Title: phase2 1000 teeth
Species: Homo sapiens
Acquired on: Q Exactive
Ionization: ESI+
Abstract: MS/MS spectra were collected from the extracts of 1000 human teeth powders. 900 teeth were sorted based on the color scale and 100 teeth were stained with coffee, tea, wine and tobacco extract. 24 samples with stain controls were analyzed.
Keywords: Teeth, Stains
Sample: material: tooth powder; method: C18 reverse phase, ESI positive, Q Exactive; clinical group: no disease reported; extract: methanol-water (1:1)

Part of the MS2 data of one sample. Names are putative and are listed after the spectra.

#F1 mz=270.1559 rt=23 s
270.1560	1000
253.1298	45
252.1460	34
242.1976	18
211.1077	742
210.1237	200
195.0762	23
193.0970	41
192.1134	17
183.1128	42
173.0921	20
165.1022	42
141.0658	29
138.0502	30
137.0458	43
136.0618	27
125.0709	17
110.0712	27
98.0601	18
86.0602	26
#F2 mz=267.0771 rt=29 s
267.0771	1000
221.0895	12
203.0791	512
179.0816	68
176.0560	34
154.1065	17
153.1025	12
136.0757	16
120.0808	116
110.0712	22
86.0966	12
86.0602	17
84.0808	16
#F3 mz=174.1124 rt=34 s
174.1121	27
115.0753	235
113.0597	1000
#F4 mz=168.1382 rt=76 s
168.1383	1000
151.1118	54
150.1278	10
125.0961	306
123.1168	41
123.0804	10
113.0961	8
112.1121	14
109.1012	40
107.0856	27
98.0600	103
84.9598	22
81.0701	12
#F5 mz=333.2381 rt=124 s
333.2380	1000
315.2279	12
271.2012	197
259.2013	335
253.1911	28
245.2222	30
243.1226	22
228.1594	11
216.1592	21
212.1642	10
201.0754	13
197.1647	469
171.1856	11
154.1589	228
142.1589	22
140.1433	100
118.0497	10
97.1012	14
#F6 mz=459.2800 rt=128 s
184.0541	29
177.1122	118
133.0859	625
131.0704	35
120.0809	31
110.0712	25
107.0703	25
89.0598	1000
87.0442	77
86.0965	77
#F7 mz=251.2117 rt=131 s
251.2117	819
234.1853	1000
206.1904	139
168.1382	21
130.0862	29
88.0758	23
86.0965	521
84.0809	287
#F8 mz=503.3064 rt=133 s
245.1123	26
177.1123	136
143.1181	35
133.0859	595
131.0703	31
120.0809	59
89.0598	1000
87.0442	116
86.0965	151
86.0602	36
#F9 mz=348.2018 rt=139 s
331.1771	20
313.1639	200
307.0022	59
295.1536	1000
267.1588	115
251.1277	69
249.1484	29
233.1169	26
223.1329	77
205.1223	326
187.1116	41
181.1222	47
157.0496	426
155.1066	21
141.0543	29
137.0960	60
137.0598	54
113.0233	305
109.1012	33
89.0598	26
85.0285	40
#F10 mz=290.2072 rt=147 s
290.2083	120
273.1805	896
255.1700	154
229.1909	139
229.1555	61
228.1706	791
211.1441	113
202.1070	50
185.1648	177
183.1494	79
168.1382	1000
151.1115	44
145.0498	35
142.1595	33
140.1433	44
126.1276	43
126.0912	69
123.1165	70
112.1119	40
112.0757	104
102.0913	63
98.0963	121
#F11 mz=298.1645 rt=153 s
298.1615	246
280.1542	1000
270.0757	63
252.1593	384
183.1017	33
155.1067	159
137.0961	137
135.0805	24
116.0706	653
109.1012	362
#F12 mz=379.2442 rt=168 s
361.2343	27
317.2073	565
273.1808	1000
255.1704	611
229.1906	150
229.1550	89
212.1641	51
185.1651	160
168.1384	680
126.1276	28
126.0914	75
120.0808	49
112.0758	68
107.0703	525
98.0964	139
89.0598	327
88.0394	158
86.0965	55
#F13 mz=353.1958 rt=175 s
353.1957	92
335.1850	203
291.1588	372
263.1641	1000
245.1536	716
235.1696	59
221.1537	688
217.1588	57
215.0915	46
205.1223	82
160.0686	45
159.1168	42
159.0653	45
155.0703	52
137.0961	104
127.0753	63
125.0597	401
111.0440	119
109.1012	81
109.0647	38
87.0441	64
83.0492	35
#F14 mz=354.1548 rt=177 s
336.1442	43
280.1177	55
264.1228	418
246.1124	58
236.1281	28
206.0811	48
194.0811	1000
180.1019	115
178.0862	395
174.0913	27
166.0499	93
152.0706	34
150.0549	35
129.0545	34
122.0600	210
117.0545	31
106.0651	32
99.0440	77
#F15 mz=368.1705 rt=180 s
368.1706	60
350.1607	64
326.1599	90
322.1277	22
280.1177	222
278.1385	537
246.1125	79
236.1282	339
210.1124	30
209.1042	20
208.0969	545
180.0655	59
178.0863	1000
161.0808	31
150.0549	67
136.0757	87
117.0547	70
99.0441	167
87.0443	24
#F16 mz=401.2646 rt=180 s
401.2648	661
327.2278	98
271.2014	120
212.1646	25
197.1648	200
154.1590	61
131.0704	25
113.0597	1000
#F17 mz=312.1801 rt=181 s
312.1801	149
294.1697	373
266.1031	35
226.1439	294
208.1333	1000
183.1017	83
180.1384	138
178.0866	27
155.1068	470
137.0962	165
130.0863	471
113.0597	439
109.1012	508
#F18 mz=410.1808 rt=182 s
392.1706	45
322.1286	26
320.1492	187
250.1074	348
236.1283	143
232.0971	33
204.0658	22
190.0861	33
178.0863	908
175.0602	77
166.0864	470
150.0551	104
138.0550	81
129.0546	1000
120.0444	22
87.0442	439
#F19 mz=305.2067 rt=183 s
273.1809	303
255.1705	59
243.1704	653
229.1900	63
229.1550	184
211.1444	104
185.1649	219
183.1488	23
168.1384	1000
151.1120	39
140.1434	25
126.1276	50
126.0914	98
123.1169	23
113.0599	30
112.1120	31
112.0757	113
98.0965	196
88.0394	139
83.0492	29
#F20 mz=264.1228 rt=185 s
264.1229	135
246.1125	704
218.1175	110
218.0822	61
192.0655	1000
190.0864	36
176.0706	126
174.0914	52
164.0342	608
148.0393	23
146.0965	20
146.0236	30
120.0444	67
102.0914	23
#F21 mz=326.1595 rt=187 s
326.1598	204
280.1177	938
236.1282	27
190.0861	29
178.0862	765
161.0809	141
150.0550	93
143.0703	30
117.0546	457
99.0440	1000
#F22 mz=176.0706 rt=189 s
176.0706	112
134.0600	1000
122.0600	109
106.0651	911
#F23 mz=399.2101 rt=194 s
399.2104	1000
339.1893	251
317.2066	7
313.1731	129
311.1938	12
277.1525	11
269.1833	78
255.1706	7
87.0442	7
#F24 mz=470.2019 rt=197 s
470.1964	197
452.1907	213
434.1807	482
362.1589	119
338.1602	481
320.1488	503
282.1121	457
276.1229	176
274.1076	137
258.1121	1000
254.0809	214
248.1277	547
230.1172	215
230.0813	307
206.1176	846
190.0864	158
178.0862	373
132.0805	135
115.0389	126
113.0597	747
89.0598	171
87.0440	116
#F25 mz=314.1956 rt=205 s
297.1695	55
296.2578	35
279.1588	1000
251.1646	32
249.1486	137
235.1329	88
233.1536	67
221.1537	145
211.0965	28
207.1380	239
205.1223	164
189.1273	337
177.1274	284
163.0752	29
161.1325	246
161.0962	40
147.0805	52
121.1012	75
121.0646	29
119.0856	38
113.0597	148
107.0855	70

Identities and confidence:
F1 (270.1559): Likely formula C11H19N5O3 ([M+H]+, ion C11H20N5O3+). Class: Carboxylic acids and derivatives. Estimated probability 0.97.
Annotated peaks: 137.0458 C5H5N4O+; 165.1022 C9H13N2O+; 183.1128 C9H15N2O2+ (C2H5N3O lost); 193.0970 C10H13N2O2+ (CH7N3O lost); 210.1237 C10H16N3O2+ (CH4N2O lost); 211.1077 C10H15N2O3+ (CH5N3 lost); 252.1460 C11H18N5O2+ (H2O lost); 253.1298 C11H17N4O3+ (NH3 lost); 270.1560 C11H20N5O3+ precursor
F2 (267.0771): Likely formula C10H16N2O3S ([M+Na]+, ion C10H16N2NaO3S+). Class: Carboxylic acids and derivatives. Another ion of the same compound would help confirm this. Estimated probability 0.93.
Annotated peaks: 120.0808 C8H10N+; 179.0816 C9H11N2O2+ (CH5NaOS lost); 203.0791 C9H12N2NaO2+ (CH4OS lost); 267.0771 C10H16N2NaO3S+ precursor
F3 (174.1124): Composition C8H16NO3+; not identified further. Estimated probability 1.00.
Annotated peaks: 113.0597 C6H9O2+ (C2H7NO lost); 115.0753 C6H11O2+ (C2H5NO lost); 174.1121 C8H16NO3+ precursor
F4 (168.1382): Composition C10H18NO+; not identified further.
Annotated peaks: 98.0600 C5H8NO+ (C5H10 lost); 107.0856 C8H11+ (C2H7NO lost); 109.1012 C8H13+ (C2H5NO lost); 112.1121 C7H14N+ (C3H4O lost); 123.1168 C9H15+ (CH3NO lost); 125.0961 C8H13O+ (C2H5N lost); 151.1118 C10H15O+ (NH3 lost); 168.1383 C10H18NO+ precursor
F5 (333.2381): Likely formula C16H32N2O5 ([M+H]+, ion C16H33N2O5+). Class: Carboxylic acids and derivatives.
Annotated peaks: 140.1433 C9H18N+; 142.1589 C9H20N+; 154.1589 C10H20N+; 197.1647 C11H21N2O+; 216.1592 C11H22NO3+; 245.2222 C13H29N2O2+ (C3H4O3 lost); 253.1911 C14H25N2O2+ (C2H8O3 lost); 259.2013 C13H27N2O3+ (C3H6O2 lost); 271.2012 C14H27N2O3+ (C2H6O2 lost); 333.2380 C16H33N2O5+ precursor
F6 (459.2800): decaethylene glycol, OCCOCCOCCOCCOCCOCCOCCOCCOCCOCCO; C20H42O11, [M+H]+. No standard was run. Class: Organooxygen compounds. Estimated probability 0.91.
Candidates for C20H42O11 [M+H]+, with the chance of each: decaethylene glycol, OCCOCCOCCOCCOCCOCCOCCOCCOCCOCCO: 0.91; none of these: 0.09
Annotated peaks: 87.0442 C4H7O2+; 89.0598 C4H9O2+ (*CCOCCO); 133.0859 C6H13O3+ (*CCOCCOCCO); 177.1122 C8H17O4+ (*CCOCCOCCOCCO)
F7 (251.2117): Ion formula probably C15H27N2O+.
Annotated peaks: 84.0809 C5H10N+; 86.0965 C5H12N+; 206.1904 C14H24N+ (CH3NO lost); 234.1853 C15H24NO+ (NH3 lost); 251.2117 C15H27N2O+ precursor
F8 (503.3064): Level 2: undecaethylene glycol | C22H46O12 | [M+H]+ | OCCOCCOCCOCCOCCOCCOCCOCCOCCOCCOCCO. (Organic oxygen compounds / Organooxygen compounds).
Annotated peaks: 87.0442 C4H7O2+; 89.0598 C4H9O2+ (*CCOCCO); 131.0703 C6H11O3+; 133.0859 C6H13O3+ (*CCOCCOCCO); 177.1123 C8H17O4+ (*CCOCCOCCOCCO)
F9 (348.2018): Likely formula C16H26O7 ([M+NH4]+, ion C16H30NO7+). Estimated probability 0.96.
Annotated peaks: 113.0233 C5H5O3+; 137.0598 C8H9O2+; 137.0960 C9H13O+; 157.0496 C7H9O4+; 181.1222 C11H17O2+; 187.1116 C13H15O+; 205.1223 C13H17O2+; 223.1329 C13H19O3+; 251.1277 C14H19O4+ (C2H11NO3 lost); 267.1588 C15H23O4+ (CH7NO3 lost); 295.1536 C16H23O5+ (2 H2O + NH3 lost); 313.1639 C16H25O6+ (H2O + NH3 lost)
F10 (290.2072): Composition C13H28N3O4+; not identified further. Class: Carboxylic acids and derivatives.
Annotated peaks: 98.0963 C6H12N+; 102.0913 C5H12NO+; 112.0757 C6H10NO+; 112.1119 C7H14N+; 123.1165 C9H15+; 126.0912 C7H12NO+; 126.1276 C8H16N+; 140.1433 C9H18N+; 151.1115 C10H15O+; 168.1382 C10H18NO+; 183.1494 C10H19N2O+; 185.1648 C10H21N2O+; 202.1070 C9H16NO4+ (C4H12N2 lost); 211.1441 C11H19N2O2+ (C2H9NO2 lost); 228.1706 C11H22N3O2+ (C2H6O2 lost); 229.1555 C11H21N2O3+ (C2H7NO lost); 229.1909 C12H25N2O2+ (CH3NO2 lost); 255.1700 C13H23N2O3+ (H2O + NH3 lost); 273.1805 C13H25N2O4+ (NH3 lost); 290.2083 C13H28N3O4+ precursor
F11 (298.1645): Likely formula C15H23NO5 ([M+H]+, ion C15H24NO5+). Class: Carboxylic acids and derivatives.
Candidates for C15H23NO5 [M+H]+, with the chance of each: CC1(C(=O)N2CCCC2C(=O)O)CCC(C(=O)O)C1(C)C: 0.15; CC1(C(=O)O)CCC(C(=O)N2CCCC2C(=O)O)C1(C)C (in silico): 0.13; none of these: 0.72
Annotated peaks: 109.1012 C8H13+; 116.0706 C5H10NO2+; 137.0961 C9H13O+; 155.1067 C9H15O2+; 252.1593 C14H22NO3+ (CH2O2 lost); 280.1542 C15H22NO4+ (H2O lost); 298.1615 C15H24NO5+ precursor
F12 (379.2442): Likely formula C17H34N2O7 ([M+H]+, ion C17H35N2O7+). Class: Carboxylic acids and derivatives. Estimated probability 0.95.
Annotated peaks: 86.0965 C5H12N+; 88.0394 C3H6NO2+; 89.0598 C4H9O2+; 98.0964 C6H12N+; 107.0703 C4H11O3+; 112.0758 C6H10NO+; 120.0808 C8H10N+; 126.0914 C7H12NO+; 168.1384 C10H18NO+; 185.1651 C10H21N2O+; 212.1641 C12H22NO2+; 229.1550 C11H21N2O3+; 229.1906 C12H25N2O2+; 273.1808 C13H25N2O4+; 317.2073 C15H29N2O5+ (C2H6O2 lost)
F13 (353.1958): Composition C19H29O6+; not identified further.
Annotated peaks: 87.0441 C4H7O2+; 109.1012 C8H13+; 111.0440 C6H7O2+; 125.0597 C7H9O2+; 127.0753 C7H11O2+; 137.0961 C9H13O+; 155.0703 C8H11O3+; 159.0653 C7H11O4+; 159.1168 C12H15+; 205.1223 C13H17O2+; 215.0915 C10H15O5+; 217.1588 C15H21O+; 221.1537 C14H21O2+; 235.1696 C15H23O2+; 245.1536 C16H21O2+; 263.1641 C16H23O3+ (C3H6O3 lost); 291.1588 C17H23O4+ (C2H6O2 lost); 335.1850 C19H27O5+ (H2O lost); 353.1957 C19H29O6+ precursor
F14 (354.1548): Likely formula C17H23NO7 ([M+H]+, ion C17H24NO7+).
Annotated peaks: 99.0440 C5H7O2+; 122.0600 C7H8NO+; 166.0499 C8H8NO3+; 178.0862 C10H12NO2+; 180.1019 C10H14NO2+; 194.0811 C10H12NO3+; 206.0811 C11H12NO3+; 246.1124 C14H16NO3+; 264.1228 C14H18NO4+ (C3H6O3 lost); 280.1177 C14H18NO5+ (C3H6O2 lost); 336.1442 C17H22NO6+ (H2O lost)
F15 (368.1705): Ion C18H26NO7+; neutral C18H25NO7, RDBE 7; structure open.
Annotated peaks: 99.0441 C5H7O2+; 117.0547 C5H9O3+; 136.0757 C8H10NO+; 150.0549 C8H8NO2+; 178.0863 C10H12NO2+; 180.0655 C9H10NO3+; 208.0969 C11H14NO3+; 236.1282 C13H18NO3+; 246.1125 C14H16NO3+; 278.1385 C15H20NO4+ (C3H6O3 lost); 280.1177 C14H18NO5+ (C4H8O2 lost); 326.1599 C16H24NO6+ (C2H2O lost); 350.1607 C18H24NO6+ (H2O lost); 368.1706 C18H26NO7+ precursor
F16 (401.2646): Likely formula C20H36N2O6 ([M+H]+, ion C20H37N2O6+). Class: Carboxylic acids and derivatives. Estimated probability 0.98.
Annotated peaks: 113.0597 C6H9O2+; 154.1590 C10H20N+; 197.1648 C11H21N2O+; 271.2014 C14H27N2O3+; 327.2278 C17H31N2O4+ (C3H6O2 lost); 401.2648 C20H37N2O6+ precursor
F17 (312.1801): Likely formula C16H25NO5 ([M+H]+, ion C16H26NO5+). Class: Carboxylic acids and derivatives. Estimated probability 0.86.
Annotated peaks: 109.1012 C8H13+; 113.0597 C6H9O2+; 130.0863 C6H12NO2+; 137.0962 C9H13O+; 155.1068 C9H15O2+; 180.1384 C11H18NO+; 183.1017 C10H15O3+; 208.1333 C12H18NO2+; 226.1439 C12H20NO3+ (C4H6O2 lost); 294.1697 C16H24NO4+ (H2O lost); 312.1801 C16H26NO5+ precursor
F18 (410.1808): Composition C20H28NO8+; not identified further.
Annotated peaks: 87.0442 C4H7O2+; 129.0546 C6H9O3+; 138.0550 C7H8NO2+; 150.0551 C8H8NO2+; 166.0864 C9H12NO2+; 175.0602 C7H11O5+; 178.0863 C10H12NO2+; 236.1283 C13H18NO3+; 250.1074 C13H16NO4+; 320.1492 C17H22NO5+ (C3H6O3 lost); 392.1706 C20H26NO7+ (H2O lost)
F19 (305.2067): Likely formula C14H28N2O5 ([M+H]+, ion C14H29N2O5+). Class: Carboxylic acids and derivatives. Estimated probability 0.72.
Annotated peaks: 88.0394 C3H6NO2+; 98.0965 C6H12N+; 112.0757 C6H10NO+; 126.0914 C7H12NO+; 126.1276 C8H16N+; 168.1384 C10H18NO+; 185.1649 C10H21N2O+; 211.1444 C11H19N2O2+ (C3H10O3 lost); 229.1550 C11H21N2O3+ (C3H8O2 lost); 229.1900 C12H25N2O2+ (C2H4O3 lost); 243.1704 C12H23N2O3+ (C2H6O2 lost); 255.1705 C13H23N2O3+ (CH6O2 lost); 273.1809 C13H25N2O4+ (CH4O lost)
F20 (264.1228): Likely formula C14H17NO4 ([M+H]+, ion C14H18NO4+).
Annotated peaks: 120.0444 C7H6NO+; 164.0342 C8H6NO3+; 174.0914 C11H12NO+ (C3H6O3 lost); 176.0706 C10H10NO2+ (C4H8O2 lost); 192.0655 C10H10NO3+ (C4H8O lost); 218.1175 C13H16NO2+ (CH2O2 lost); 246.1125 C14H16NO3+ (H2O lost); 264.1229 C14H18NO4+ precursor
F21 (326.1595): Composition C16H24NO6+; not identified further. Class: Benzene and substituted derivatives. Estimated probability 0.99.
Annotated peaks: 99.0440 C5H7O2+; 117.0546 C5H9O3+; 150.0550 C8H8NO2+; 161.0809 C7H13O4+; 178.0862 C10H12NO2+; 280.1177 C14H18NO5+ (C2H6O lost); 326.1598 C16H24NO6+ precursor
F22 (176.0706): Composition C10H10NO2+; not identified further.
Annotated peaks: 106.0651 C7H8N+ (C3H2O2 lost); 122.0600 C7H8NO+ (C3H2O lost); 134.0600 C8H8NO+ (C2H2O lost); 176.0706 C10H10NO2+ precursor
F23 (399.2101): Likely formula C17H32N2O7 ([M+Na]+, ion C17H32N2NaO7+). Class: Carboxylic acids and derivatives.
Annotated peaks: 269.1833 C12H26N2NaO3+; 277.1525 C13H22N2NaO3+; 311.1938 C14H28N2NaO4+ (C3H4O3 lost); 313.1731 C13H26N2NaO5+ (C4H6O2 lost); 339.1893 C15H28N2NaO5+ (C2H4O2 lost); 399.2104 C17H32N2NaO7+ precursor
F24 (470.2019): Ion formula probably C22H32NO10+.
Annotated peaks: 87.0440 C4H7O2+; 89.0598 C4H9O2+; 113.0597 C6H9O2+; 115.0389 C5H7O3+; 132.0805 C9H10N+; 178.0862 C10H12NO2+; 190.0864 C11H12NO2+; 206.1176 C12H16NO2+; 230.0813 C13H12NO3+; 230.1172 C14H16NO2+; 248.1277 C14H18NO3+; 254.0809 C15H12NO3+; 258.1121 C15H16NO3+; 274.1076 C15H16NO4+; 276.1229 C15H18NO4+; 320.1488 C17H22NO5+; 338.1602 C17H24NO6+; 362.1589 C19H24NO6+; 434.1807 C22H28NO8+ (2 H2O lost); 452.1907 C22H30NO9+ (H2O lost); 470.1964 C22H32NO10+ precursor
F25 (314.1956): Composition C16H28NO5+; not identified further. Estimated probability 0.99.
Annotated peaks: 107.0855 C8H11+; 113.0597 C6H9O2+; 121.1012 C9H13+; 147.0805 C10H11O+; 161.0962 C11H13O+; 161.1325 C12H17+; 177.1274 C12H17O+; 189.1273 C13H17O+; 205.1223 C13H17O2+; 207.1380 C13H19O2+; 221.1537 C14H21O2+ (C2H7NO3 lost); 233.1536 C15H21O2+ (CH7NO3 lost); 235.1329 C14H19O3+ (C2H9NO2 lost); 249.1486 C15H21O3+ (CH7NO2 lost); 279.1588 C16H23O4+ (H2O + NH3 lost); 297.1695 C16H25O5+ (NH3 lost)
